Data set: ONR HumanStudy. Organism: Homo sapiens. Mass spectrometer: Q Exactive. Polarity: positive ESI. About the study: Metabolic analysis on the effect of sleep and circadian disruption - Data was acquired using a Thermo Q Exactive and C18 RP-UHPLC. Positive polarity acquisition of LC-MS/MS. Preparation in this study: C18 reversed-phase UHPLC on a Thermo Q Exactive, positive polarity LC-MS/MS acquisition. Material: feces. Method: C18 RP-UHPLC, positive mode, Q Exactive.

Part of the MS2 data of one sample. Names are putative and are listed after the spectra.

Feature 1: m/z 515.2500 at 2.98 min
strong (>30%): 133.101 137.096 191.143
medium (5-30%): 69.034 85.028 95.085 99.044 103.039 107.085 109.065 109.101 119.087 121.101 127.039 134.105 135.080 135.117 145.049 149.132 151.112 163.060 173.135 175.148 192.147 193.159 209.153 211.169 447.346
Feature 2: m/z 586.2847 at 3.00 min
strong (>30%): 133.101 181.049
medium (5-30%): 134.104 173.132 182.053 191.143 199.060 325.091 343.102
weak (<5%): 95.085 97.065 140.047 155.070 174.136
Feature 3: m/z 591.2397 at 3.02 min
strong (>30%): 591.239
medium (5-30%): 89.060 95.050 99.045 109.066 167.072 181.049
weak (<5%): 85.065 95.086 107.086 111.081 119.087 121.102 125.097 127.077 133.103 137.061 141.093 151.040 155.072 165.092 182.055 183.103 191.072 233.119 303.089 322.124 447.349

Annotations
1 (515.2500): Assigned ions: 209.153 C13H21O2+, 191.143 C13H19O+, 137.096 C9H13O+, 135.117 C10H15+, 133.101 C10H13+, 107.085 C8H11+. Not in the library, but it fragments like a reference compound (CC1=C(C=CC(C)OC2OC(CO)C(O)C(O)C2OC2OCC(O)(CO)C2O)C(C)(C)CC(=O)C1) offset by +12.0000 = +C. So [M+H]+ of C25H38O11. Treat the relationship as a lead only.
2 (586.2847): Assigned ions: 191.143 C13H19O+, 181.049 C9H9O4+, 173.132 C13H17+, 133.101 C10H13+. Ion C28H44NO12+, likely [M+NH4]+ of C28H40O12; structure open.
3 (591.2397): Ion C28H40NaO12+, likely [M+Na]+ of C28H40O12; structure open. This ion alone may not settle the call.
